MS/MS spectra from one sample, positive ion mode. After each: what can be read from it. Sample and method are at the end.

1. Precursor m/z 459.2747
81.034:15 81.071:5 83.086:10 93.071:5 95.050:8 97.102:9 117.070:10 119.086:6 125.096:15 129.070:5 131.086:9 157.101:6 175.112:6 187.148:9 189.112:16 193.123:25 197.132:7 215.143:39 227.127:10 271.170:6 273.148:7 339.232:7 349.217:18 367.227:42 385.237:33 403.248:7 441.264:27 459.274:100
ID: Ion formula C27H39O6+; adduct and structure open. (p = 0.96). It comes off at 6.2 min.
Peaks:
- 81.034 C5H5O+
- 81.071 C6H9+
- 83.086 C6H11+
- 93.071 C7H9+
- 95.050 C6H7O+
- 97.102 C7H13+
- 117.070 C9H9+
- 119.086 C9H11+
- 125.096 C8H13O+
- 129.070 C10H9+
- 131.086 C10H11+
- 157.101 C12H13+
- 175.112 C12H15O+
- 187.148 C14H19+
- 189.112 C9H17O4+
- 193.123 C12H17O2+
- 197.132 C15H17+
- 215.143 C15H19O+
- 227.127 C12H19O4+
- 271.170 C18H23O2+
- 273.148 C17H21O3+
- 339.232 C23H31O2+
- 349.217 C24H29O2+
- 367.227 C24H31O3+ loss of C3H8O3
- 385.237 C24H33O4+ loss of C3H6O2
- 403.248 C24H35O5+ loss of C3H4O
- 441.264 C27H37O5+ loss of H2O
- 459.274 C27H39O6+ (precursor)

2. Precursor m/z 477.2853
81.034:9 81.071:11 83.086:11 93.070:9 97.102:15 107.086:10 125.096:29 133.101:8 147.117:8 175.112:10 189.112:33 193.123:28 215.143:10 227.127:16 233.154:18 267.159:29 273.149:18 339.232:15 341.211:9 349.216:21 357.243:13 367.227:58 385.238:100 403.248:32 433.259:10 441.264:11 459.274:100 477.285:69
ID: Ion formula C27H41O7+; adduct and structure open. (p = 0.99). It comes off at 6.2 min.
Peaks:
- 81.034 C5H5O+
- 81.071 C6H9+
- 83.086 C6H11+
- 93.070 C7H9+
- 97.102 C7H13+
- 107.086 C8H11+
- 125.096 C8H13O+
- 133.101 C10H13+
- 147.117 C11H15+
- 175.112 C12H15O+
- 189.112 C9H17O4+
- 193.123 C12H17O2+
- 215.143 C15H19O+
- 233.154 C15H21O2+
- 267.159 C15H23O4+
- 273.149 C17H21O3+
- 339.232 C23H31O2+
- 341.211 C22H29O3+
- 349.216 C24H29O2+
- 357.243 C23H33O3+
- 367.227 C24H31O3+
- 385.238 C24H33O4+ loss of C3H8O3
- 403.248 C24H35O5+ loss of C3H6O2
- 433.259 C25H37O6+ loss of C2H4O
- 441.264 C27H37O5+ loss of 2 H2O
- 459.274 C27H39O6+ loss of H2O
- 477.285 C27H41O7+ (precursor)

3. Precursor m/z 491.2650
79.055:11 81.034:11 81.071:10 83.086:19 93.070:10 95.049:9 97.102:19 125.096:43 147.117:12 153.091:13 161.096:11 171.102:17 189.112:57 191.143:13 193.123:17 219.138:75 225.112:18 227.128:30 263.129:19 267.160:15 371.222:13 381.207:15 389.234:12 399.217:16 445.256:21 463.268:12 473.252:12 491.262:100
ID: Ion formula probably C27H39O8+. (p = 0.77). It comes off at 6.4 min.
Peaks:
- 79.055 C6H7+
- 81.034 C5H5O+
- 81.071 C6H9+
- 83.086 C6H11+
- 93.070 C7H9+
- 95.049 C6H7O+
- 97.102 C7H13+
- 125.096 C8H13O+
- 147.117 C11H15+
- 153.091 C9H13O2+
- 161.096 C11H13O+
- 171.102 C9H15O3+
- 189.112 C9H17O4+
- 191.143 C13H19O+
- 193.123 C12H17O2+
- 219.138 C14H19O2+
- 225.112 C12H17O4+
- 227.128 C12H19O4+
- 263.129 C15H19O4+
- 267.160 C15H23O4+
- 371.222 C23H31O4+
- 381.207 C24H29O4+
- 389.234 C23H33O5+
- 399.217 C24H31O5+ loss of C3H8O3
- 463.268 C26H39O7+ loss of CO
- 473.252 C27H37O7+ loss of H2O
- 491.262 C27H39O8+ (precursor)

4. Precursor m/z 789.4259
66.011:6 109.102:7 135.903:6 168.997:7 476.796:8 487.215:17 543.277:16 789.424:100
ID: Not annotated. It comes off at 6.4 min.

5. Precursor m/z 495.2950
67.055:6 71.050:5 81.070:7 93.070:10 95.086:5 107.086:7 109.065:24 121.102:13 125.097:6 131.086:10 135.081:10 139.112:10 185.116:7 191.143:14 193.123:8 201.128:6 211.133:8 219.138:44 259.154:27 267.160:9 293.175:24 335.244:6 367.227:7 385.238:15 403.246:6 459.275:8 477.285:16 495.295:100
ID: Ion formula C27H43O8+; adduct and structure open. (p = 0.97). It comes off at 6.4 min.
Peaks:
- 67.055 C5H7+
- 71.050 C4H7O+
- 81.070 C6H9+
- 93.070 C7H9+
- 95.086 C7H11+
- 107.086 C8H11+
- 109.065 C7H9O+
- 121.102 C9H13+
- 125.097 C8H13O+
- 131.086 C10H11+
- 135.081 C9H11O+
- 139.112 C9H15O+
- 191.143 C13H19O+
- 193.123 C12H17O2+
- 201.128 C14H17O+
- 211.133 C12H19O3+
- 219.138 C14H19O2+
- 259.154 C13H23O5+
- 267.160 C15H23O4+
- 293.175 C17H25O4+
- 335.244 C17H35O6+
- 367.227 C24H31O3+
- 385.238 C24H33O4+
- 459.275 C27H39O6+ loss of 2 H2O
- 477.285 C27H41O7+ loss of H2O
- 495.295 C27H43O8+ (precursor)

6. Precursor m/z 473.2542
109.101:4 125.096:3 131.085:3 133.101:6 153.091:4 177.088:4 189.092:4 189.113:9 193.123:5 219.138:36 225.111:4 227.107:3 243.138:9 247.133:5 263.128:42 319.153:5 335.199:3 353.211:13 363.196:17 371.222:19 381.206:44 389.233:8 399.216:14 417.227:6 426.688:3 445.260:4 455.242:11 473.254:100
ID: Ion formula probably C27H37O7+. Another ion of the same compound would help confirm this. (p = 0.74). It comes off at 6.8 min.
Peaks:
- 109.101 C8H13+
- 125.096 C8H13O+
- 131.085 C10H11+
- 133.101 C10H13+
- 153.091 C9H13O2+
- 189.092 C12H13O2+
- 189.113 C9H17O4+
- 193.123 C12H17O2+
- 219.138 C14H19O2+
- 227.107 C15H15O2+
- 243.138 C16H19O2+
- 247.133 C15H19O3+
- 263.128 C15H19O4+
- 319.153 C18H23O5+
- 353.211 C23H29O3+
- 363.196 C24H27O3+
- 371.222 C23H31O4+
- 381.206 C24H29O4+ loss of C3H8O3
- 389.233 C23H33O5+ loss of C4H4O2
- 399.216 C24H31O5+ loss of C3H6O2
- 417.227 C24H33O6+ loss of C3H4O
- 445.260 C26H37O6+ loss of CO
- 455.242 C27H35O6+ loss of H2O
- 473.254 C27H37O7+ (precursor)

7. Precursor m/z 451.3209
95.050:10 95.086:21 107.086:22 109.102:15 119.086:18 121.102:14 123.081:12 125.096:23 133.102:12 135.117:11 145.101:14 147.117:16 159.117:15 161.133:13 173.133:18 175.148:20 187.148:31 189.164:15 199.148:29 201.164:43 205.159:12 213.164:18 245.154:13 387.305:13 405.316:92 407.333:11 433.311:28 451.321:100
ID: Level 3: related to the [M+H]+ ion of Betulonic acid, C=C(C)C1CCC2(C(=O)O)CCC3(C)C(CCC4C5(C)CCC(=O)C(C)(C)C5CCC43C)C12, with -H4 (-4.0313 Da). (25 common, 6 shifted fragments) That gives C30H42O3 ([M+H]+). The scaffold is a hypothesis. It comes off at 7.0 min.
Peaks:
- 95.086 C7H11+
- 107.086 C8H11+
- 109.102 C8H13+
- 119.086 C9H11+
- 121.102 C9H13+
- 133.102 C10H13+
- 135.117 C10H15+
- 145.101 C11H13+
- 147.117 C11H15+
- 159.117 C12H15+
- 161.133 C12H17+
- 173.133 C13H17+
- 175.148 C13H19+
- 187.148 C14H19+
- 189.164 C14H21+
- 199.148 C15H19+
- 201.164 C15H21+
- 213.164 C16H21+
- 387.305 C29H39+ loss of CH2O2 + H2O
- 405.316 C29H41O+ loss of CH2O2
- 433.311 C30H41O2+ loss of H2O
- 451.321 C30H43O3+ (precursor)

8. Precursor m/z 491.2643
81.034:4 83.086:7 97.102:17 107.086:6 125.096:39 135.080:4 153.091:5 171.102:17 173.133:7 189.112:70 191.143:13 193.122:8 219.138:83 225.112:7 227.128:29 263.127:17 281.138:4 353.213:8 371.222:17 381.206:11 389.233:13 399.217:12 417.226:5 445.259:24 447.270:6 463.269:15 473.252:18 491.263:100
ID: Ion formula probably C27H39O8+. (p = 0.77). It comes off at 7.0 min.
Peaks:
- 81.034 C5H5O+
- 83.086 C6H11+
- 97.102 C7H13+
- 107.086 C8H11+
- 125.096 C8H13O+
- 135.080 C9H11O+
- 153.091 C9H13O2+
- 171.102 C9H15O3+
- 173.133 C13H17+
- 189.112 C9H17O4+
- 191.143 C13H19O+
- 193.122 C12H17O2+
- 219.138 C14H19O2+
- 225.112 C12H17O4+
- 227.128 C12H19O4+
- 263.127 C15H19O4+
- 281.138 C15H21O5+
- 353.213 C23H29O3+
- 371.222 C23H31O4+
- 381.206 C24H29O4+
- 389.233 C23H33O5+
- 399.217 C24H31O5+ loss of C3H8O3
- 417.226 C24H33O6+ loss of C3H6O2
- 445.259 C26H37O6+ loss of CH2O2
- 463.269 C26H39O7+ loss of CO
- 473.252 C27H37O7+ loss of H2O
- 491.263 C27H39O8+ (precursor)

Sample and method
Sample origin: Quercus velutina
Mass spectrometer: Orbitrap Fusion
Setting: botanical garden, adult live plants
Material: leaf
Title: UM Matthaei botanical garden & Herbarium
